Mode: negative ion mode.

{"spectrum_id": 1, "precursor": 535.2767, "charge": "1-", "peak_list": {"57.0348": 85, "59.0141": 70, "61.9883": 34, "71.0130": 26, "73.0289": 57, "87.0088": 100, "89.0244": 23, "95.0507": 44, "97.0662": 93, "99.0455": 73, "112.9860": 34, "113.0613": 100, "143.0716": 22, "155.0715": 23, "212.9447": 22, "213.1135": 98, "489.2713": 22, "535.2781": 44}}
Composition C25H43O12-; not identified further. tR 93 s. CE 28.
Annotated peaks: 57.0348 C3H5O- | 59.0141 C2H3O2- | 73.0289 C3H5O2- | 87.0088 C3H3O3- | 89.0244 C3H5O3- | 95.0507 C6H7O- | 97.0662 C6H9O- | 99.0455 C5H7O2- | 113.0613 C6H9O2- | 143.0716 C7H11O3- | 155.0715 C8H11O3- | 213.1135 C11H17O4- | 489.2713 C24H41O10- (loss of CH2O2) | 535.2781 precursor

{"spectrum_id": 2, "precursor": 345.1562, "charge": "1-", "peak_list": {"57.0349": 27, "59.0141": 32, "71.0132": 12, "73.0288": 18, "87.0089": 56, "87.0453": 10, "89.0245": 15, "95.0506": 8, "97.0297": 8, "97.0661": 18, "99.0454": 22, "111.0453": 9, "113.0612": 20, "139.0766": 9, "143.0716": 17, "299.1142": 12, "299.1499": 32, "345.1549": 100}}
Composition C16H25O8-; not identified further. tR 91 s. CE 28.
Annotated peaks: 57.0349 C3H5O- | 59.0141 C2H3O2- | 71.0132 C3H3O2- | 73.0288 C3H5O2- | 87.0089 C3H3O3- | 87.0453 C4H7O2- | 89.0245 C3H5O3- | 95.0506 C6H7O- | 97.0297 C5H5O2- | 97.0661 C6H9O- | 99.0454 C5H7O2- | 111.0453 C6H7O2- | 113.0612 C6H9O2- | 139.0766 C8H11O2- | 143.0716 C7H11O3- | 299.1142 C14H19O7- (loss of C2H6O) | 299.1499 C15H23O6- (loss of CH2O2) | 345.1549 precursor

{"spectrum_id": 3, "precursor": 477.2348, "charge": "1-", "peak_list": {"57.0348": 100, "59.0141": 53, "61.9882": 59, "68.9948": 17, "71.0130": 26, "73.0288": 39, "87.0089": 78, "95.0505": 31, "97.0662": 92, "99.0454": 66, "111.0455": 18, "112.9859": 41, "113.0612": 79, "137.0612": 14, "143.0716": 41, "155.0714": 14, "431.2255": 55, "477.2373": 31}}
Composition C22H37O11-; not identified further. tR 97 s. CE 28.
Annotated peaks: 57.0348 C3H5O- | 59.0141 C2H3O2- | 71.0130 C3H3O2- | 73.0288 C3H5O2- | 87.0089 C3H3O3- | 95.0505 C6H7O- | 97.0662 C6H9O- | 99.0454 C5H7O2- | 111.0455 C6H7O2- | 113.0612 C6H9O2- | 137.0612 C8H9O2- | 143.0716 C7H11O3- | 155.0714 C8H11O3- | 477.2373 precursor

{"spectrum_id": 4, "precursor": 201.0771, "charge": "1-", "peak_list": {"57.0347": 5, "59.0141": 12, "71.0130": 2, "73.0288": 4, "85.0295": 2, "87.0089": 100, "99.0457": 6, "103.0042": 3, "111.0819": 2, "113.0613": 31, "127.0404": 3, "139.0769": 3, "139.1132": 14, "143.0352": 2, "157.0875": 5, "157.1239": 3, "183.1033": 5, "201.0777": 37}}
Tentative composition C9H13O5-. tR 94 s. CE 28.
Annotated peaks: 57.0347 C3H5O- (loss of C6H8O4) | 59.0141 C2H3O2- (loss of C7H10O3) | 73.0288 C3H5O2- (loss of C6H8O3) | 87.0089 C3H3O3- (loss of C6H10O2) | 99.0457 C5H7O2- (loss of C4H6O3) | 113.0613 C6H9O2- (loss of C3H4O3) | 157.0875 C8H13O3- (loss of CO2) | 201.0777 precursor

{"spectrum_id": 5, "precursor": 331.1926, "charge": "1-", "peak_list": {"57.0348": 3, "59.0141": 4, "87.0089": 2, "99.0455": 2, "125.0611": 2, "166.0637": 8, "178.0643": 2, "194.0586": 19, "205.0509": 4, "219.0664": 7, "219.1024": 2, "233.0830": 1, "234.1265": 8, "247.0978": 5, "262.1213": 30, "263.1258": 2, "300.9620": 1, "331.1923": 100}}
Likely formula C20H28O4 ([M-H]-, ion C20H27O4-). tR 105 s. CE 28.
Possible structures for C20H28O4 [M-H]- (probability): CCC(C)C(=O)C1=C(O)C(=O)C(CC=C(C)C)(CC=C(C)C)C1=O: 7% | CC(C)=CCC1(CC=C(C)C)C(=O)C(=O)C(C(=O)CC(C)C)C1=O: 6% | something else: 87%
Annotated peaks: 57.0348 C3H5O- | 59.0141 C2H3O2- | 87.0089 C3H3O3- | 99.0455 C5H7O2- | 125.0611 C7H9O2- | 166.0637 C9H10O3-• | 194.0586 C10H10O4-• | 205.0509 C11H9O4- (loss of C9H18) | 219.0664 C12H11O4- (loss of C8H16) | 219.1024 C13H15O3- (loss of C7H12O) | 234.1265 C14H18O3-• | 247.0978 C14H15O4- (loss of C6H12) | 262.1213 C15H18O4-• | 331.1923 precursor

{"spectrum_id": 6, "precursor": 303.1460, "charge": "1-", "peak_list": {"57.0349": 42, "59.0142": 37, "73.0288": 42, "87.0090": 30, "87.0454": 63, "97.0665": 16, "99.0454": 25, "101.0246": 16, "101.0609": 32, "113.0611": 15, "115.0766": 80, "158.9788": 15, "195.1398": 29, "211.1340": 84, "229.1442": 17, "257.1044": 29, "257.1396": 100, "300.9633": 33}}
Composition C14H23O7-; not identified further. tR 112 s. CE 28.
Annotated peaks: 57.0349 C3H5O- | 59.0142 C2H3O2- | 73.0288 C3H5O2- | 87.0090 C3H3O3- | 87.0454 C4H7O2- | 97.0665 C6H9O- | 99.0454 C5H7O2- | 101.0246 C4H5O3- | 101.0609 C5H9O2- | 113.0611 C6H9O2- (loss of C8H14O5) | 115.0766 C6H11O2- (loss of C8H12O5) | 195.1398 C12H19O2- (loss of C2H4O5) | 211.1340 C12H19O3- (loss of C2H4O4) | 229.1442 C12H21O4- (loss of C2H2O3) | 257.1044 C12H17O6- (loss of C2H6O) | 257.1396 C13H21O5- (loss of CH2O2)

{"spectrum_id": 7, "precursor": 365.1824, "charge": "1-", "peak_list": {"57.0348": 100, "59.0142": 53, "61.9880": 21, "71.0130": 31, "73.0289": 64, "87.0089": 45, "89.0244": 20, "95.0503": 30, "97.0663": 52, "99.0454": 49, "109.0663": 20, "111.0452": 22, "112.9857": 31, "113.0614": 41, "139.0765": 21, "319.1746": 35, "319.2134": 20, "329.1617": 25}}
Composition C16H29O9-; not identified further. tR 92 s. CE 28.
Annotated peaks: 57.0348 C3H5O- | 59.0142 C2H3O2- | 71.0130 C3H3O2- | 73.0289 C3H5O2- | 87.0089 C3H3O3- | 89.0244 C3H5O3- | 95.0503 C6H7O- | 97.0663 C6H9O- | 99.0454 C5H7O2- | 109.0663 C7H9O- | 111.0452 C6H7O2- | 113.0614 C6H9O2- | 139.0765 C8H11O2- | 329.1617 C16H25O7- (loss of 2 H2O)

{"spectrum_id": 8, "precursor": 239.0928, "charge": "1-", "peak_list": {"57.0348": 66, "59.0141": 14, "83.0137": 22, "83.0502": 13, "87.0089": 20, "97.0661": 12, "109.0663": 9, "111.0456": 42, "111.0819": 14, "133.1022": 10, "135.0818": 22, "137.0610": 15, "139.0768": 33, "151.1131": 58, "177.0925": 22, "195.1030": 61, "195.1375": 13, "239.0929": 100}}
Composition C12H15O5-; not identified further. tR 94 s. CE 28.
Annotated peaks: 57.0348 C3H5O- (loss of C9H10O4) | 59.0141 C2H3O2- (loss of C10H12O3) | 83.0137 C4H3O2- (loss of C8H12O3) | 83.0502 C5H7O- (loss of C7H8O4) | 87.0089 C3H3O3- (loss of C9H12O2) | 97.0661 C6H9O- (loss of C6H6O4) | 109.0663 C7H9O- (loss of C5H6O4) | 111.0456 C6H7O2- (loss of C6H8O3) | 111.0819 C7H11O- (loss of C5H4O4) | 133.1022 C10H13- (loss of C2H2O5) | 135.0818 C9H11O- (loss of C3H4O4) | 137.0610 C8H9O2- (loss of C4H6O3) | 139.0768 C8H11O2- (loss of C4H4O3) | 151.1131 C10H15O- (loss of C2O4) | 177.0925 C11H13O2- (loss of CH2O3) | 195.1030 C11H15O3- (loss of CO2) | 239.0929 precursor

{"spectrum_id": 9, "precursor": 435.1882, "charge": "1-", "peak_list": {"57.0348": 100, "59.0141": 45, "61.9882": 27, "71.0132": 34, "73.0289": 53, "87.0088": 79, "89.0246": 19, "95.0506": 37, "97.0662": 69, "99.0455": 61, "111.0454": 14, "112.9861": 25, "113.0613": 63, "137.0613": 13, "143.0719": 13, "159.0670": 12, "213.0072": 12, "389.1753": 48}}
Composition C19H31O11-; not identified further. tR 93 s. CE 28.
Annotated peaks: 57.0348 C3H5O- | 59.0141 C2H3O2- | 71.0132 C3H3O2- | 73.0289 C3H5O2- | 87.0088 C3H3O3- | 89.0246 C3H5O3- | 95.0506 C6H7O- | 97.0662 C6H9O- | 99.0455 C5H7O2- | 111.0454 C6H7O2- | 113.0613 C6H9O2- | 137.0613 C8H9O2- | 143.0719 C7H11O3- | 159.0670 C7H11O4-

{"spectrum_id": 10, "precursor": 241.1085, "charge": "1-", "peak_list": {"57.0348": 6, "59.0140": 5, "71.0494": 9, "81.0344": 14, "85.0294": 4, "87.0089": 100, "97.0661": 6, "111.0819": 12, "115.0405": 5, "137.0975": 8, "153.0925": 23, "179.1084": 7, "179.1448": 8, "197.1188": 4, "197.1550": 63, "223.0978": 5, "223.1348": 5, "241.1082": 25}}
Composition C12H17O5-; not identified further. tR 103 s. CE 28.
Annotated peaks: 57.0348 C3H5O- (loss of C9H12O4) | 59.0140 C2H3O2- (loss of C10H14O3) | 71.0494 C4H7O- (loss of C8H10O4) | 81.0344 C5H5O- (loss of C7H12O4) | 87.0089 C3H3O3- (loss of C9H14O2) | 97.0661 C6H9O- (loss of C6H8O4) | 111.0819 C7H11O- (loss of C5H6O4) | 115.0405 C5H7O3- (loss of C7H10O2) | 137.0975 C9H13O- (loss of C3H4O4) | 153.0925 C9H13O2- (loss of C3H4O3) | 179.1084 C11H15O2- (loss of CH2O3) | 197.1188 C11H17O3- (loss of CO2) | 223.0978 C12H15O4- (loss of H2O) | 241.1082 precursor

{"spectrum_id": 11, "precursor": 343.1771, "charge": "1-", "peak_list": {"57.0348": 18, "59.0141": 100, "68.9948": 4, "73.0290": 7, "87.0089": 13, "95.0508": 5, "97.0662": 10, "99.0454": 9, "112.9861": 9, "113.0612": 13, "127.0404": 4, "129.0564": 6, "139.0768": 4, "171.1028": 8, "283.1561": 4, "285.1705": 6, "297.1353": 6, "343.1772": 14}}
Composition C17H27O7-; not identified further. This ion alone may not settle the call. tR 102 s. CE 28.
Annotated peaks: 57.0348 C3H5O- | 59.0141 C2H3O2- | 73.0290 C3H5O2- | 87.0089 C3H3O3- | 95.0508 C6H7O- | 97.0662 C6H9O- | 99.0454 C5H7O2- | 113.0612 C6H9O2- | 127.0404 C6H7O3- | 129.0564 C6H9O3- | 139.0768 C8H11O2- | 171.1028 C9H15O3- (loss of C8H12O4) | 283.1561 C15H23O5- (loss of C2H4O2) | 285.1705 C15H25O5- (loss of C2H2O2) | 297.1353 C15H21O6- (loss of C2H6O) | 343.1772 precursor

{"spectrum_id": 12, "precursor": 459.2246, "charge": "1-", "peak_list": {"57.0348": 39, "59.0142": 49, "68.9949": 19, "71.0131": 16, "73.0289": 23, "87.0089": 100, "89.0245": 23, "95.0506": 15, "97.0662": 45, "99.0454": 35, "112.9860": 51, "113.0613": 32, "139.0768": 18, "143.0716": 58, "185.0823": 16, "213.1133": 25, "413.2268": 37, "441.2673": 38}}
Composition C22H35O10-; not identified further. tR 92 s. CE 28.
Annotated peaks: 57.0348 C3H5O- | 59.0142 C2H3O2- | 71.0131 C3H3O2- | 73.0289 C3H5O2- | 87.0089 C3H3O3- | 89.0245 C3H5O3- | 95.0506 C6H7O- | 97.0662 C6H9O- | 99.0454 C5H7O2- | 113.0613 C6H9O2- | 139.0768 C8H11O2- | 143.0716 C7H11O3- | 185.0823 C9H13O4- | 213.1133 C11H17O4-

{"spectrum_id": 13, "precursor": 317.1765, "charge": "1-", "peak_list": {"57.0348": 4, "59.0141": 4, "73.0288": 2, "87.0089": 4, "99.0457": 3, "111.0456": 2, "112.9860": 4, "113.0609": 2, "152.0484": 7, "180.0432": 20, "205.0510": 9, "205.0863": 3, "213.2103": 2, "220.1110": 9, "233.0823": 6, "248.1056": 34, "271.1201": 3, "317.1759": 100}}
Likely formula C19H26O4 ([M-H]-, ion C19H25O4-). tR 101 s. CE 28.
Possible structures for C19H26O4 [M-H]- (probability): Cohulupone, CC(C)=CCC1(CC=C(C)C)C(=O)C(=O)C(C(=O)C(C)C)C1=O: 49% | something else: 51%
Annotated peaks: 57.0348 C3H5O- | 59.0141 C2H3O2- | 73.0288 C3H5O2- | 87.0089 C3H3O3- | 99.0457 C5H7O2- | 111.0456 C6H7O2- | 113.0609 C6H9O2- | 152.0484 C8H8O3-• | 180.0432 C9H8O4-• | 205.0510 C11H9O4- (loss of C8H16) | 220.1110 C13H16O3-• | 233.0823 C13H13O4- (loss of C6H12) | 248.1056 C14H16O4-• | 317.1759 precursor

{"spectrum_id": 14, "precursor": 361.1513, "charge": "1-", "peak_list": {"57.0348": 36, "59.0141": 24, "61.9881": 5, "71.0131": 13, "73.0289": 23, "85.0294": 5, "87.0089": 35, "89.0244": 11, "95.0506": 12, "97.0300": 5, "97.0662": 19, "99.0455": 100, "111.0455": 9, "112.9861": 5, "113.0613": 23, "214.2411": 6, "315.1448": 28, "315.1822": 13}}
Tentative composition C16H25O9-. tR 94 s. CE 28.
Annotated peaks: 57.0348 C3H5O- | 59.0141 C2H3O2- | 71.0131 C3H3O2- | 73.0289 C3H5O2- | 85.0294 C4H5O2- | 87.0089 C3H3O3- | 89.0244 C3H5O3- | 95.0506 C6H7O- | 97.0300 C5H5O2- | 97.0662 C6H9O- | 99.0455 C5H7O2- | 111.0455 C6H7O2- | 113.0613 C6H9O2- | 315.1448 C15H23O7- (loss of CH2O2)

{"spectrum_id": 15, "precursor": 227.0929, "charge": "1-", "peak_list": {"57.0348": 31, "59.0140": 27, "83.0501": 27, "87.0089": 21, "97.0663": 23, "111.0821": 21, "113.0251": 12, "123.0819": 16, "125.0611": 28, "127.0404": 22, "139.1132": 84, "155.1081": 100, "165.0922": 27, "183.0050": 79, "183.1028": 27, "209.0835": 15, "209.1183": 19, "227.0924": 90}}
Composition C11H15O5-; not identified further. tR 92 s. CE 28.
Annotated peaks: 57.0348 C3H5O- (loss of C8H10O4) | 59.0140 C2H3O2- (loss of C9H12O3) | 83.0501 C5H7O- (loss of C6H8O4) | 87.0089 C3H3O3- (loss of C8H12O2) | 97.0663 C6H9O- (loss of C5H6O4) | 111.0821 C7H11O- (loss of C4H4O4) | 113.0251 C5H5O3- (loss of C6H10O2) | 123.0819 C8H11O- (loss of C3H4O4) | 125.0611 C7H9O2- (loss of C4H6O3) | 127.0404 C6H7O3- (loss of C5H8O2) | 139.1132 C9H15O- (loss of C2O4) | 155.1081 C9H15O2- (loss of C2O3) | 165.0922 C10H13O2- (loss of CH2O3) | 183.1028 C10H15O3- (loss of CO2) | 227.0924 precursor

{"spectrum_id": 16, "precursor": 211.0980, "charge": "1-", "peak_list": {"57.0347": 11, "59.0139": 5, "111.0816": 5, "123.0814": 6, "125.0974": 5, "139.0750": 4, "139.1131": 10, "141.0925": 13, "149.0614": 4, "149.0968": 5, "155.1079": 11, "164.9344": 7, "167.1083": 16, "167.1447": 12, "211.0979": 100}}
Likely formula C11H16O4 ([M-H]-, ion C11H15O4-). tR 113 s. CE 28.
Annotated peaks: 57.0347 C3H5O- (loss of C8H10O3) | 59.0139 C2H3O2- (loss of C9H12O2) | 111.0816 C7H11O- (loss of C4H4O3) | 123.0814 C8H11O- (loss of C3H4O3) | 125.0974 C8H13O- (loss of C3H2O3) | 139.1131 C9H15O- (loss of C2O3) | 141.0925 C8H13O2- (loss of C3H2O2) | 149.0614 C9H9O2- (loss of C2H6O2) | 149.0968 C10H13O- (loss of CH2O3) | 155.1079 C9H15O2- (loss of C2O2) | 167.1083 C10H15O2- (loss of CO2) | 211.0979 precursor

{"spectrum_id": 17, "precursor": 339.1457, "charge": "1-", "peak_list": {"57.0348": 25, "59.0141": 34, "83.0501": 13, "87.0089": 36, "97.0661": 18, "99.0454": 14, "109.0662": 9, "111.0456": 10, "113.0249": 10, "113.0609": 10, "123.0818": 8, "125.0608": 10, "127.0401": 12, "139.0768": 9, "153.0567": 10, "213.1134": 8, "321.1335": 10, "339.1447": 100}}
Composition C17H23O7-; not identified further. tR 92 s. CE 28.
Annotated peaks: 57.0348 C3H5O- | 59.0141 C2H3O2- | 83.0501 C5H7O- | 87.0089 C3H3O3- | 97.0661 C6H9O- | 99.0454 C5H7O2- | 109.0662 C7H9O- | 111.0456 C6H7O2- | 113.0249 C5H5O3- | 113.0609 C6H9O2- | 123.0818 C8H11O- | 125.0608 C7H9O2- | 127.0401 C6H7O3- | 139.0768 C8H11O2- | 153.0567 C8H9O3- (loss of C9H14O4) | 213.1134 C11H17O4- (loss of C6H6O3) | 321.1335 C17H21O6- (loss of H2O) | 339.1447 precursor

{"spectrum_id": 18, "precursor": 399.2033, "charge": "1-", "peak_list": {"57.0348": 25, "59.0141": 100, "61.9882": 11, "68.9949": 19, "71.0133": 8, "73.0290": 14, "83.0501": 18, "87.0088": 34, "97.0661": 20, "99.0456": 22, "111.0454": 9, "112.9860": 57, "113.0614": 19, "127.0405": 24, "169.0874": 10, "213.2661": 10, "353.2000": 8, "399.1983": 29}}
Composition C20H31O8-; not identified further. This ion alone may not settle the call. tR 101 s. CE 28.
Annotated peaks: 57.0348 C3H5O- | 59.0141 C2H3O2- | 71.0133 C3H3O2- | 73.0290 C3H5O2- | 83.0501 C5H7O- | 87.0088 C3H3O3- | 97.0661 C6H9O- | 99.0456 C5H7O2- | 111.0454 C6H7O2- | 113.0614 C6H9O2- | 127.0405 C6H7O3- | 169.0874 C9H13O3- | 399.1983 precursor

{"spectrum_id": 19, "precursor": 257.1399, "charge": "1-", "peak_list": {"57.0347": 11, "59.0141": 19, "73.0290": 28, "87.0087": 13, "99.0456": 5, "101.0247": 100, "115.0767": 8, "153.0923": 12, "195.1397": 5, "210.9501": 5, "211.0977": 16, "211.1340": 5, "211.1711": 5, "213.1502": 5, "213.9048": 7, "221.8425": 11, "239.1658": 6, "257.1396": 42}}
Composition C13H21O5-; not identified further. tR 109 s. CE 28.
Annotated peaks: 57.0347 C3H5O- | 59.0141 C2H3O2- (loss of C11H18O3) | 73.0290 C3H5O2- (loss of C10H16O3) | 87.0087 C3H3O3- (loss of C10H18O2) | 99.0456 C5H7O2- (loss of C8H14O3) | 101.0247 C4H5O3- (loss of C9H16O2) | 115.0767 C6H11O2- (loss of C7H10O3) | 153.0923 C9H13O2- (loss of C4H8O3) | 195.1397 C12H19O2- (loss of CH2O3) | 211.0977 C11H15O4- (loss of C2H6O) | 211.1340 C12H19O3- (loss of CH2O2) | 213.1502 C12H21O3- (loss of CO2) | 257.1396 precursor

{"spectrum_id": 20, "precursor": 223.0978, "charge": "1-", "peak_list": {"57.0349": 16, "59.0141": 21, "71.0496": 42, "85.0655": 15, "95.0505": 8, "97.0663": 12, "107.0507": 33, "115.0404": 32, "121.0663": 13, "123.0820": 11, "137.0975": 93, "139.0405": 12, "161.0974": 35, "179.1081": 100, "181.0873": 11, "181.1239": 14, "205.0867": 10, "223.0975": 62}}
Likely formula C12H16O4 ([M-H]-, ion C12H15O4-). tR 96 s. CE 28.
Annotated peaks: 57.0349 C3H5O- (loss of C9H10O3) | 59.0141 C2H3O2- (loss of C10H12O2) | 71.0496 C4H7O- (loss of C8H8O3) | 85.0655 C5H9O- (loss of C7H6O3) | 95.0505 C6H7O- (loss of C6H8O3) | 97.0663 C6H9O- (loss of C6H6O3) | 107.0507 C7H7O- (loss of C5H8O3) | 115.0404 C5H7O3- (loss of C7H8O) | 121.0663 C8H9O- (loss of C4H6O3) | 123.0820 C8H11O- (loss of C4H4O3) | 137.0975 C9H13O- (loss of C3H2O3) | 139.0405 C7H7O3- (loss of C5H8O) | 161.0974 C11H13O- (loss of CH2O3) | 179.1081 C11H15O2- (loss of CO2) | 181.0873 C10H13O3- (loss of C2H2O) | 205.0867 C12H13O3- (loss of H2O) | 223.0975 precursor

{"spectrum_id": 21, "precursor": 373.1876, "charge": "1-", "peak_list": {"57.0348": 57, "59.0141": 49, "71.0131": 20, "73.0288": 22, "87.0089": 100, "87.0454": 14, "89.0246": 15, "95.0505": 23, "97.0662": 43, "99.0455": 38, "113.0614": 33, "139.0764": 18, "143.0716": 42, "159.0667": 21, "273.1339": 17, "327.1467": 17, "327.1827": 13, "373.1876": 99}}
Composition C18H29O8-; not identified further. tR 99 s. CE 28.
Annotated peaks: 57.0348 C3H5O- | 59.0141 C2H3O2- | 71.0131 C3H3O2- | 73.0288 C3H5O2- | 87.0089 C3H3O3- | 87.0454 C4H7O2- | 89.0246 C3H5O3- | 95.0505 C6H7O- | 97.0662 C6H9O- | 99.0455 C5H7O2- | 113.0614 C6H9O2- | 139.0764 C8H11O2- | 143.0716 C7H11O3- | 159.0667 C7H11O4- | 273.1339 C13H21O6- (loss of C5H8O2) | 327.1467 C16H23O7- (loss of C2H6O) | 327.1827 C17H27O6- (loss of CH2O2) | 373.1876 precursor

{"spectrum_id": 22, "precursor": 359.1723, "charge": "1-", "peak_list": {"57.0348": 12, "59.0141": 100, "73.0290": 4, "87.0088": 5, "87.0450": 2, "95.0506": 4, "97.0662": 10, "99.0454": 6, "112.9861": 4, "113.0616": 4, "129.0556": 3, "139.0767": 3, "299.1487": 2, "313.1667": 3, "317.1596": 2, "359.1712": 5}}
Composition C17H27O8-; not identified further. tR 107 s. CE 28.
Annotated peaks: 57.0348 C3H5O- | 59.0141 C2H3O2- | 73.0290 C3H5O2- | 87.0088 C3H3O3- | 97.0662 C6H9O- | 99.0454 C5H7O2- | 113.0616 C6H9O2- | 359.1712 precursor

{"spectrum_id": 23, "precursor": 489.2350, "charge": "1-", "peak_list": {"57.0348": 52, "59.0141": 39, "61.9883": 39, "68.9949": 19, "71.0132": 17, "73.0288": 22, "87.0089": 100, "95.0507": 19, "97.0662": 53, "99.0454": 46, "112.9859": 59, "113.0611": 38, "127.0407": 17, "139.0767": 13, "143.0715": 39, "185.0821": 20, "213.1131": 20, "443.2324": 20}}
Composition C23H37O11-; not identified further. tR 98 s. CE 28.
Annotated peaks: 57.0348 C3H5O- | 59.0141 C2H3O2- | 71.0132 C3H3O2- | 73.0288 C3H5O2- | 87.0089 C3H3O3- | 95.0507 C6H7O- | 97.0662 C6H9O- | 99.0454 C5H7O2- | 113.0611 C6H9O2- | 127.0407 C6H7O3- | 139.0767 C8H11O2- | 143.0715 C7H11O3- | 185.0821 C9H13O4- | 213.1131 C11H17O4-

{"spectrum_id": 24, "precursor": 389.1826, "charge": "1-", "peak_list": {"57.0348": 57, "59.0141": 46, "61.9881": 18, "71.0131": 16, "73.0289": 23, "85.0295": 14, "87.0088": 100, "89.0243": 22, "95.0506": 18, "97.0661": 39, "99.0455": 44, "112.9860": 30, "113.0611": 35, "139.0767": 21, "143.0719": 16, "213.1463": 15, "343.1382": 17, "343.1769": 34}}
Composition C18H29O9-; not identified further. tR 95 s. CE 28.
Annotated peaks: 57.0348 C3H5O- | 59.0141 C2H3O2- | 71.0131 C3H3O2- | 73.0289 C3H5O2- | 85.0295 C4H5O2- | 87.0088 C3H3O3- | 89.0243 C3H5O3- | 95.0506 C6H7O- | 97.0661 C6H9O- | 99.0455 C5H7O2- | 113.0611 C6H9O2- | 139.0767 C8H11O2- | 143.0719 C7H11O3- | 343.1769 C17H27O7- (loss of CH2O2)

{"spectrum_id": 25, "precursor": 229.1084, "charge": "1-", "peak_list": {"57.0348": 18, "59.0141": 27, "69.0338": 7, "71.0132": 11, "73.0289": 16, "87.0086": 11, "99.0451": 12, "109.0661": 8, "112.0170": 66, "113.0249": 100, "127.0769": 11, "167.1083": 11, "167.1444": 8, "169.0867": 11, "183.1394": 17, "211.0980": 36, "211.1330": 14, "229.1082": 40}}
Composition C11H17O5-; not identified further. tR 101 s. CE 28.
Annotated peaks: 57.0348 C3H5O- (loss of C8H12O4) | 59.0141 C2H3O2- (loss of C9H14O3) | 69.0338 C4H5O- (loss of C7H12O4) | 71.0132 C3H3O2- (loss of C8H14O3) | 73.0289 C3H5O2- (loss of C8H12O3) | 87.0086 C3H3O3- (loss of C8H14O2) | 99.0451 C5H7O2- (loss of C6H10O3) | 109.0661 C7H9O- (loss of C4H8O4) | 112.0170 C5H4O3-• | 113.0249 C5H5O3- (loss of C6H12O2) | 127.0769 C7H11O2- (loss of C4H6O3) | 167.1083 C10H15O2- (loss of CH2O3) | 169.0867 C9H13O3- (loss of C2H4O2) | 211.0980 C11H15O4- (loss of H2O) | 229.1082 precursor

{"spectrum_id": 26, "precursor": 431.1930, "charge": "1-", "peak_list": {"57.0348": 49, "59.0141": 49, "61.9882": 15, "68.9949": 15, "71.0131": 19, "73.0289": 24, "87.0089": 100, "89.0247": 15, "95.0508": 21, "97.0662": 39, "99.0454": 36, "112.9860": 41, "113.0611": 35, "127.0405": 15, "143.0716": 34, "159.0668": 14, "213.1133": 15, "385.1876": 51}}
Composition C20H31O10-; not identified further. tR 95 s. CE 28.
Annotated peaks: 57.0348 C3H5O- | 59.0141 C2H3O2- | 71.0131 C3H3O2- | 73.0289 C3H5O2- | 87.0089 C3H3O3- | 89.0247 C3H5O3- | 95.0508 C6H7O- | 97.0662 C6H9O- | 99.0454 C5H7O2- | 113.0611 C6H9O2- | 127.0405 C6H7O3- | 143.0716 C7H11O3- | 159.0668 C7H11O4- | 213.1133 C11H17O4- | 385.1876 C19H29O8- (loss of CH2O2)

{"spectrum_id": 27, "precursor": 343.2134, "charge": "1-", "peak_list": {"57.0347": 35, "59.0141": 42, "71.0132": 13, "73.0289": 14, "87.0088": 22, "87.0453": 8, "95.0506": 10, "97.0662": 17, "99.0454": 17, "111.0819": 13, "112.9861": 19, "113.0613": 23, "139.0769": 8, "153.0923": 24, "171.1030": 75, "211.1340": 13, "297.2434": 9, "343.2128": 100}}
Composition C18H31O6-; not identified further. tR 107 s. CE 28.
Annotated peaks: 57.0347 C3H5O- | 59.0141 C2H3O2- | 71.0132 C3H3O2- | 73.0289 C3H5O2- | 87.0088 C3H3O3- | 87.0453 C4H7O2- | 95.0506 C6H7O- | 97.0662 C6H9O- | 99.0454 C5H7O2- | 111.0819 C7H11O- | 113.0613 C6H9O2- | 139.0769 C8H11O2- | 153.0923 C9H13O2- (loss of C9H18O4) | 171.1030 C9H15O3- (loss of C9H16O3) | 211.1340 C12H19O3- (loss of C6H12O3) | 343.2128 precursor

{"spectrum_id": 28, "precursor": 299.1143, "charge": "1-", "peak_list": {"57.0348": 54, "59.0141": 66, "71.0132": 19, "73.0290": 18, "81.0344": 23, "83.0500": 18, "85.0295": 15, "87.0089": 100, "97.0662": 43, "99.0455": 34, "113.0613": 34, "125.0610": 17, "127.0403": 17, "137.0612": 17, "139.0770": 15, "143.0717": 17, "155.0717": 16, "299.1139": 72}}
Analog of Pseudo-anisatin (CC1CC(O)C2(O)C13CC(=O)OCC2(C)C(C)(O)C(=O)C3); mass difference +1.9793, +O -CH2. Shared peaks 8, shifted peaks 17. Likely C14H20O7, observed as [M-H]-. The formula is firmer than the structure. tR 91 s. CE 28.
Annotated peaks: 57.0348 C3H5O- | 59.0141 C2H3O2- | 71.0132 C3H3O2- | 73.0290 C3H5O2- | 81.0344 C5H5O- | 83.0500 C5H7O- | 85.0295 C4H5O2- | 87.0089 C3H3O3- | 97.0662 C6H9O- | 99.0455 C5H7O2- | 113.0613 C6H9O2- (loss of C8H10O5) | 125.0610 C7H9O2- (loss of C7H10O5) | 137.0612 C8H9O2- (loss of C6H10O5) | 139.0770 C8H11O2- (loss of C6H8O5) | 143.0717 C7H11O3- (loss of C7H8O4) | 299.1139 precursor

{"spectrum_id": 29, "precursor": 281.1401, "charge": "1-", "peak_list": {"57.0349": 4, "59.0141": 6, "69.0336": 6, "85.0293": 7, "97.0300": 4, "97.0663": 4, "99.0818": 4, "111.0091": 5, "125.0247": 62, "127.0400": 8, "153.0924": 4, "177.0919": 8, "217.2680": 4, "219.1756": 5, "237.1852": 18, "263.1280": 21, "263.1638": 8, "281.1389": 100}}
Composition C15H21O5-; not identified further. tR 114 s. CE 28.
Annotated peaks: 57.0349 C3H5O- | 59.0141 C2H3O2- | 85.0293 C4H5O2- (loss of C11H16O3) | 97.0300 C5H5O2- (loss of C10H16O3) | 97.0663 C6H9O- (loss of C9H12O4) | 99.0818 C6H11O- (loss of C9H10O4) | 111.0091 C5H3O3- (loss of C10H18O2) | 125.0247 C6H5O3- (loss of C9H16O2) | 127.0400 C6H7O3- (loss of C9H14O2) | 153.0924 C9H13O2- (loss of C6H8O3) | 177.0919 C11H13O2- (loss of C4H8O3) | 281.1389 precursor

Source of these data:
Organism or sample type: Mus musculus
Mass spectrometer: Thermo Q Exactive HF hybrid Orbitrap
Preparation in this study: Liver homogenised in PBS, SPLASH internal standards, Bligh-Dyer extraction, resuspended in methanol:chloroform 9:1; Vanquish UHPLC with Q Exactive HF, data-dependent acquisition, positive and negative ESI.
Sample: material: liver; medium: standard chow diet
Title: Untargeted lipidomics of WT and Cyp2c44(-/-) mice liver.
